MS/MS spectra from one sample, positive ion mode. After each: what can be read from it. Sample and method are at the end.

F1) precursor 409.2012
{"ms2": {"81.070": [18, "C6H9+"], "93.070": [16, "C7H9+"], "95.086": [19, "C7H11+"], "105.070": [12, "C8H9+"], "107.086": [15, "C8H11+"], "109.101": [15, "C8H13+"], "119.086": [15, "C9H11+"], "121.101": [16, "C9H13+"], "123.117": [15, "C9H15+"], "133.101": [13, "C10H13+"], "273.076": [35, "C15H13O5+"], "275.092": [100, "C15H15O5+"], "391.191": [36, "C25H27O4+ loss of H2O"], "409.203": [99, "precursor"]}}
Assignment: Composition C25H29O5+; not identified further. Confidence 1.00. tR 13.1 min.

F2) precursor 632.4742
{"ms2": {"71.086": [26, "C5H11+"], "85.101": [20, "C6H13+"], "87.044": [14, "C4H7O2+"], "89.060": 100, "121.065": [32, "C8H9O+"], "133.086": 66, "147.081": [10, "C10H11O+"], "165.091": [18, "C10H13O2+"], "177.113": 24, "289.253": [20, "C20H33O+"], "333.279": [32, "C22H37O2+"], "447.260": 13, "447.348": 10, "615.449": [14, "C34H63O9+ loss of NH3"]}}
Assignment: Level 3: related to the [M+NH4]+ ion of Nonoxynol-9, CCCCCCCCCc1ccc(OCCOCCOCCOCCOCCOCCOCCOCCOCCO)cc1, with +CH2 -O (-1.9793 Da). That gives C34H62O9 ([M+NH4]+). The link is tentative. tR 13.8 min.

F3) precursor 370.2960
{"ms2": {"71.086": [45, "C5H11+"], "85.101": [32, "C6H13+"], "89.060": 34, "91.054": [5, "C7H7+"], "93.070": [21, "C7H9+"], "95.049": [9, "C6H7O+"], "103.054": 3, "121.065": [99, "C8H9O+"], "133.086": 20, "139.076": [8, "C8H11O2+"], "147.081": [5, "C10H11O+"], "165.091": [61, "C10H13O2+"], "209.118": 6, "227.128": [100, "C12H19O4+"]}}
Assignment: C21H40NO4+; most likely C21H36O4 as [M+NH4]+. No structure assigned. Likely class: Phenol ethers. Confidence 0.99. tR 13.0 min.
Structure candidates for C21H36O4 [M+NH4]+, most likely first: 29% CCCCCCC(C)(C)c1ccc(OCCOCCOCCO)cc1; 71% something else

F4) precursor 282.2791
{"ms2": {"71.086": [15, "C5H11+"], "81.070": [28, "C6H9+"], "83.086": [47, "C6H11+"], "93.070": [16, "C7H9+"], "95.086": [21, "C7H11+"], "97.101": [46, "C7H13+"], "100.076": [15, "C5H10NO+"], "107.086": [16, "C8H11+"], "111.117": [17, "C8H15+"], "114.092": [24, "C6H12NO+"], "149.133": [17, "C11H17+"], "247.242": [35, "C18H31+ loss of H2O + NH3"], "265.252": [29, "C18H33O+ loss of NH3"], "282.279": [100, "precursor"]}}
Assignment: Level 3: C18H35NO | [M+H]+ | FA 18:1 amide or isomer. Double-bond position and branching are not determined. Compound class: fatty acid amide. tR 14.3 min.

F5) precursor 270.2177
{"ms2": {"86.097": 3, "98.060": [9, "C5H8NO+"], "126.092": [8, "C7H12NO+"], "140.107": [10, "C8H14NO+"], "167.118": [6, "C9H15N2O+"], "168.102": [29, "C9H14NO2+"], "207.150": [18, "C12H19N2O+ loss of C2H9NO"], "225.160": [100, "C12H21N2O2+ loss of C2H7N"], "270.218": [80, "precursor"]}}
Assignment: C14H28N3O2+; most likely C14H27N3O2 as [M+H]+. No structure assigned. Confidence 0.90. tR 14.2 min.

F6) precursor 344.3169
{"ms2": {"74.060": [68, "C3H8NO+"], "81.070": [8, "C6H9+"], "83.086": [2, "C6H11+"], "85.101": [3, "C6H13+"], "88.076": 8, "92.071": [100, "C3H10NO2+"], "95.086": [6, "C7H11+"], "106.086": 19, "109.101": [3, "C8H13+"], "326.306": [65, "C20H40NO2+ loss of H2O"], "327.290": 4, "344.317": [20, "precursor"]}}
Assignment: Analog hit: Thr-C17:0 | CCCCCCCCCCCCCCCCC(=O)NC(C(=O)O)C(C)O | [M+H]+ | delta -27.9949 | -CO. Likely C20H41NO3, observed as [M+H]+. Treat the relationship as a lead only. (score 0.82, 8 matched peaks). tR 13.6 min.

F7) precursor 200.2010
{"ms2": {"70.066": [27, "C4H8N+"], "71.086": [3, "C5H11+"], "74.097": [3, "C4H12N+"], "81.070": [3, "C6H9+"], "83.086": [21, "C6H11+"], "84.081": [33, "C5H10N+"], "95.086": [3, "C7H11+"], "97.101": [12, "C7H13+"], "98.097": [3, "C6H12N+"], "111.117": [2, "C8H15+ loss of C4H11NO"], "136.076": 4, "154.086": 3, "182.191": [7, "C12H24N+ loss of H2O"], "200.201": [100, "precursor"]}}
Assignment: C12H26NO+; most likely C12H25NO as [M+H]+. No structure assigned. Confidence 0.86. tR 13.4 min.

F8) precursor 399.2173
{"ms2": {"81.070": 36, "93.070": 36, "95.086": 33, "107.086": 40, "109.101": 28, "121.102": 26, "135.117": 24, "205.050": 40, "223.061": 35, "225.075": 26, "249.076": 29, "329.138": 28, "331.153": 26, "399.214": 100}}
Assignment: Not annotated. tR 13.7 min.

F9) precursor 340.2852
{"ms2": {"79.055": [6, "C6H7+"], "81.070": [18, "C6H9+"], "83.086": [9, "C6H11+"], "84.045": [7, "C4H6NO+"], "93.070": [7, "C7H9+"], "95.086": [17, "C7H11+"], "102.055": [16, "C4H8NO2+"], "105.070": [7, "C8H9+"], "109.101": [7, "C8H13+"], "262.253": [16, "C18H32N+ loss of C2H6O3"], "280.263": [20, "C18H34NO+ loss of C2H4O2"], "298.274": [12, "C18H36NO2+ loss of C2H2O"], "322.279": 16, "340.285": [100, "precursor"]}}
Assignment: Composition C20H38NO3+; not identified further. Confidence 1.00. tR 13.3 min.

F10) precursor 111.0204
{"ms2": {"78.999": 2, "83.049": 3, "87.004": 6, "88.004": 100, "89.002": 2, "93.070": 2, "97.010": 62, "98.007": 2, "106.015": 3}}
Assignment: No confident match or formula. tR 12.8 min.

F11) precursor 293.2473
{"ms2": {"79.055": [18, "C6H7+"], "81.070": [100, "C6H9+"], "93.070": [20, "C7H9+"], "95.086": [97, "C7H11+"], "107.086": [22, "C8H11+"], "109.101": [53, "C8H13+"], "121.101": [22, "C9H13+"], "123.081": [13, "C8H11O+"], "123.117": [21, "C9H15+"], "133.101": [12, "C10H13+"], "135.117": [12, "C10H15+"], "137.133": [12, "C10H17+"], "173.133": 13, "293.248": [18, "precursor"]}}
Assignment: C19H33O2+; most likely C19H32O2 as [M+H]+. No structure assigned. Likely class: Fatty Acyls. Confidence 0.93. tR 13.3 min.

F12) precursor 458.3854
{"ms2": {"81.070": [6, "C6H9+"], "83.086": [37, "C6H11+"], "95.086": [10, "C7H11+"], "97.065": [6, "C6H9O+"], "100.112": [19, "C6H14N+"], "105.070": [6, "C8H9+"], "107.086": [7, "C8H11+"], "109.102": [6, "C8H13+"], "118.123": [86, "C6H16NO+"], "135.117": [7, "C10H15+"], "144.102": [10, "C7H14NO2+"], "153.128": [6, "C10H17O+"], "270.243": [100, "C16H32NO2+"], "288.253": [13, "C16H34NO3+"]}}
Assignment: C26H52NO5+; most likely C26H51NO5 as [M+H]+. No structure assigned. Confidence 0.95. tR 13.4 min.

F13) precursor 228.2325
{"ms2": {"70.066": [11, "C4H8N+"], "71.086": [2, "C5H11+"], "74.097": 1, "81.070": [2, "C6H9+"], "83.086": [11, "C6H11+"], "84.081": [16, "C5H10N+"], "85.101": [1, "C6H13+"], "95.086": [1, "C7H11+"], "97.101": [6, "C7H13+"], "98.097": [2, "C6H12N+"], "210.222": [4, "C14H28N+ loss of H2O"], "228.233": [100, "precursor"]}}
Assignment: C14H30NO+; most likely C14H29NO as [M+H]+. No structure assigned. Confidence 0.97. tR 14.1 min.
Structure candidates for C14H29NO [M+H]+, most likely first: 15% N-tetradecylidenehydroxylamine, CCCCCCCCCCCCCC=NO; 85% something else

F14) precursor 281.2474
{"ms2": {"81.070": [97, "C6H9+"], "83.086": [100, "C6H11+"], "93.070": [42, "C7H9+"], "95.086": [98, "C7H11+"], "97.101": [89, "C7H13+"], "107.086": [41, "C8H11+"], "109.101": [63, "C8H13+"], "119.086": [35, "C9H11+"], "121.101": [52, "C9H13+"], "133.101": [41, "C10H13+"], "135.117": [38, "C10H15+"], "147.117": [38, "C11H15+"], "245.227": [52, "C18H29+ loss of 2 H2O"], "263.237": [41, "C18H31O+ loss of H2O"]}}
Assignment: Composition C18H33O2+; not identified further. Likely class: Fatty Acyls. Confidence 1.00. tR 12.6 min.

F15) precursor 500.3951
{"ms2": {"71.086": [29, "C5H11+"], "85.101": [22, "C6H13+"], "89.060": 72, "93.070": [15, "C7H9+"], "121.065": [74, "C8H9O+"], "133.086": 51, "165.091": [42, "C10H13O2+"], "177.113": 9, "209.118": [22, "C12H17O3+"], "289.253": 8, "315.181": [100, "C16H27O6+"], "333.279": 16, "447.349": [9, "C28H47O4+ loss of 2 H2O + NH3"], "483.367": [16, "C28H51O6+ loss of NH3"]}}
Assignment: Composition C28H54NO6+; not identified further. Likely class: Benzene and substituted derivatives. Confidence 0.96. tR 14.0 min.

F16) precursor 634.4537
{"ms2": {"71.086": [34, "C5H11+"], "85.101": [23, "C6H13+"], "87.044": [17, "C4H7O2+"], "89.060": [100, "C4H9O2+"], "121.065": [22, "C8H9O+"], "131.071": [7, "C6H11O3+"], "133.086": [67, "C6H13O3+"], "147.081": [12, "C10H11O+"], "165.091": [12, "C10H13O2+"], "177.113": [23, "C8H17O4+"], "247.206": [23, "C17H27O+"], "291.232": [33, "C19H31O2+"], "447.347": 10, "617.427": [10, "C33H61O10+ loss of NH3"]}}
Assignment: Putatively Nonoxynol-9 (C33H60O10, [M+NH4]+): CCCCCCCCCc1ccc(OCCOCCOCCOCCOCCOCCOCCOCCOCCO)cc1. Class: Benzenoids > Phenol ethers. tR 12.8 min.

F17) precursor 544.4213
{"ms2": {"71.086": [30, "C5H11+"], "85.101": [26, "C6H13+"], "89.060": 100, "93.070": [15, "C7H9+"], "121.065": [71, "C8H9O+"], "133.086": 71, "147.081": [12, "C10H11O+"], "165.091": [43, "C10H13O2+"], "177.113": 22, "209.118": [17, "C12H17O3+"], "289.253": [14, "C20H33O+"], "333.279": 33, "359.207": [69, "C18H31O7+"], "527.394": [23, "C30H55O7+ loss of NH3"]}}
Assignment: C30H58NO7+; most likely C30H54O7 as [M+NH4]+. No structure assigned. Likely class: Benzene and substituted derivatives. Confidence 0.97. tR 14.0 min.

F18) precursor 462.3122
{"ms2": {"130.065": [8, "C9H8N+ indolylmethyl (quinolinium)"], "198.128": [51, "C14H16N+"], "210.128": [29, "C15H16N+"], "211.136": [38, "C15H17N+•"], "264.175": [23, "C19H22N+"], "266.191": [45, "C19H24N+"], "270.124": [33, "C15H16N3O2+"], "278.190": [17, "C20H24N+"], "279.198": [16, "C20H25N+•"], "282.123": [11, "C16H16N3O2+"], "334.253": [24, "C24H32N+"], "338.187": [93, "C20H24N3O2+"], "350.187": [9, "C21H24N3O2+"], "406.250": [100, "C25H32N3O2+ loss of C4H8"]}}
Assignment: [M+H]+ of echinulin (C29H39N3O2); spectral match. C=CC(C)(C)c1[nH]c2c(CC=C(C)C)cc(CC=C(C)C)cc2c1CC1NC(=O)C(C)NC1=O Isomers are not excluded. Compound class: Carboxylic acids and derivatives. tR 12.7 min.

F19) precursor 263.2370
{"ms2": {"81.070": [58, "C6H9+"], "91.054": [14, "C7H7+"], "93.070": [23, "C7H9+"], "95.086": [66, "C7H11+"], "107.086": [19, "C8H11+"], "109.101": [39, "C8H13+"], "119.086": [17, "C9H11+"], "121.101": [22, "C9H13+"], "123.117": [18, "C9H15+"], "133.101": [19, "C10H13+"], "135.117": [17, "C10H15+"], "149.133": [14, "C11H17+"], "245.227": [43, "C18H29+ loss of H2O"], "263.238": [100, "precursor"]}}
Assignment: Composition C18H31O+; not identified further. Likely class: Fatty Acyls. Confidence 1.00. tR 12.6 min.

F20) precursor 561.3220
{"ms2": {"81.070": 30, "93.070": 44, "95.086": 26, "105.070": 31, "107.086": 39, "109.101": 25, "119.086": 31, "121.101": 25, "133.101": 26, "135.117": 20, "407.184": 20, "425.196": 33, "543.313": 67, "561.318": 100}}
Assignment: Unknown. tR 13.4 min.

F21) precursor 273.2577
{"ms2": {"81.070": [48, "C6H9+"], "93.070": [25, "C7H9+"], "95.086": [59, "C7H11+"], "107.086": [46, "C8H11+"], "109.101": [54, "C8H13+"], "121.101": [38, "C9H13+"], "123.117": [37, "C9H15+"], "135.117": [30, "C10H15+"], "149.133": [50, "C11H17+"], "161.133": [29, "C12H17+"], "163.148": [31, "C12H19+"], "189.164": [22, "C14H21+ loss of C6H12"], "217.196": [30, "C16H25+ loss of C4H8"], "273.258": [100, "precursor"]}}
Assignment: Composition C20H33+; not identified further. Confidence 1.00. tR 14.2 min.

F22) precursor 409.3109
{"ms2": {"81.070": [14, "C6H9+"], "83.086": [7, "C6H11+"], "89.060": 5, "93.070": [5, "C7H9+"], "95.086": [5, "C7H11+"], "107.086": [6, "C8H11+"], "109.101": [6, "C8H13+"], "133.101": [9, "C10H13+"], "173.097": [4, "C12H13O+"], "265.159": [8, "C19H21O+"], "283.169": [31, "C19H23O2+"], "285.185": [7, "C19H25O2+"], "391.299": [8, "C28H39O+ loss of H2O"], "409.311": [100, "precursor"]}}
Assignment: Composition C28H41O2+; not identified further. Likely class: Steroids and steroid derivatives. Confidence 1.00. tR 14.3 min.

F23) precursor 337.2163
{"ms2": {"81.070": [13, "C6H9+"], "93.070": [16, "C7H9+"], "95.086": [26, "C7H11+"], "107.086": [13, "C8H11+"], "109.101": [31, "C8H13+"], "119.086": [13, "C9H11+"], "121.101": [53, "C9H13+"], "187.112": [12, "C13H15O+"], "215.107": [76, "C14H15O2+"], "229.123": [28, "C15H17O2+"], "267.138": [15, "C18H19O2+ loss of C5H10"], "281.154": [11, "C19H21O2+ loss of C4H8"], "319.206": [25, "C23H27O+ loss of H2O"], "337.216": [100, "precursor"]}}
Assignment: Composition C23H29O2+; not identified further. Confidence 0.98. tR 12.9 min.

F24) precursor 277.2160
{"ms2": {"79.055": [46, "C6H7+"], "81.070": [55, "C6H9+"], "91.054": [26, "C7H7+"], "93.070": [73, "C7H9+"], "95.049": [33, "C6H7O+"], "95.086": [36, "C7H11+"], "105.070": [29, "C8H9+"], "107.086": [50, "C8H11+"], "109.101": [27, "C8H13+"], "121.101": [30, "C9H13+"], "133.101": [26, "C10H13+"], "135.117": [29, "C10H15+"], "151.112": [27, "C10H15O+"], "277.216": [100, "precursor"]}}
Assignment: Composition C18H29O2+; not identified further. Confidence 1.00. tR 12.6 min.

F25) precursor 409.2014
{"ms2": {"105.070": [7, "C8H9+"], "107.086": [8, "C8H11+"], "119.086": [11, "C9H11+"], "121.101": [10, "C9H13+"], "123.117": [11, "C9H15+"], "161.133": [6, "C12H17+"], "173.133": [7, "C13H17+"], "259.060": [8, "C14H11O5+"], "261.076": [13, "C14H13O5+"], "261.112": [7, "C15H17O4+"], "275.091": [100, "C15H15O5+"], "391.191": [14, "C25H27O4+ loss of H2O"], "394.179": 7, "409.201": [46, "precursor"]}}
Assignment: Composition C25H29O5+; not identified further. Confidence 0.98. tR 12.6 min.

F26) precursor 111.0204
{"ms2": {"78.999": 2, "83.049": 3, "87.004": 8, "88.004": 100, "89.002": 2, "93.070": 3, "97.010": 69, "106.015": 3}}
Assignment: Not annotated. tR 13.0 min.

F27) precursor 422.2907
{"ms2": {"81.070": 2, "83.086": 2, "93.070": 2, "95.086": 2, "112.040": [28, "C5H6NO2+"], "140.034": [78, "C6H6NO3+"], "422.291": [100, "precursor"]}}
Assignment: C24H40NO5+; most likely C24H39NO5 as [M+H]+. No structure assigned. Confidence 0.87. tR 12.6 min.

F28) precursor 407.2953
{"ms2": {"83.086": [22, "C6H11+"], "95.086": [12, "C7H11+"], "107.086": [9, "C8H11+"], "173.097": [14, "C12H13O+"], "183.117": [10, "C14H15+"], "199.112": [49, "C14H15O+"], "213.128": [8, "C15H17O+"], "225.128": [8, "C16H17O+"], "237.128": [37, "C17H17O+"], "263.143": [14, "C19H19O+"], "265.159": [31, "C19H21O+"], "281.154": [20, "C19H21O2+"], "389.285": [19, "C28H37O+ loss of H2O"], "407.295": [100, "precursor"]}}
Assignment: Composition C28H39O2+; not identified further. Confidence 0.97. tR 13.9 min.

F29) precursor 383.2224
{"ms2": {"191.070": [14, "C11H11O3+"], "207.065": [22, "C11H11O4+"], "209.081": [46, "C11H13O4+"], "221.081": [16, "C12H13O4+"], "233.081": [18, "C13H13O4+"], "247.097": [27, "C14H15O4+"], "273.112": [11, "C16H17O4+"], "295.133": [16, "C19H19O3+ loss of C5H12O"], "299.127": [9, "C18H19O4+ loss of C6H12"], "313.143": [35, "C19H21O4+ loss of C5H10"], "315.159": [17, "C19H23O4+ loss of C5H8"], "327.159": [12, "C20H23O4+ loss of C4H8"], "365.211": [20, "C24H29O3+ loss of H2O"], "383.222": [100, "precursor"]}}
Assignment: Precursor ion composition C24H31O4+; no structure assigned. tR 13.4 min.

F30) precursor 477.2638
{"ms2": {"81.070": [7, "C6H9+"], "95.086": [8, "C7H11+"], "107.086": [6, "C8H11+"], "109.101": [7, "C8H13+"], "119.086": [5, "C9H11+"], "121.101": [6, "C9H13+"], "133.101": [5, "C10H13+"], "147.117": [7, "C11H15+"], "231.066": [6, "C13H11O4+"], "273.076": [29, "C15H13O5+"], "275.092": [44, "C15H15O5+"], "299.091": [8, "C17H15O5+"], "459.253": [16, "C30H35O4+ loss of H2O"], "477.265": [100, "precursor"]}}
Assignment: Formula only (level 4): ion C30H37O5+; adduct uncertain. tR 14.1 min.

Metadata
Species named by the depositors: Solanum lycopersicum
Acquired on: Q Exactive
Extract: methanol-water (1:1)
Method: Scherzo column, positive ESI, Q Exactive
Material: soil
Title: Tomato Endophyte Positive Mode
Keywords: Tomato, Endophyte
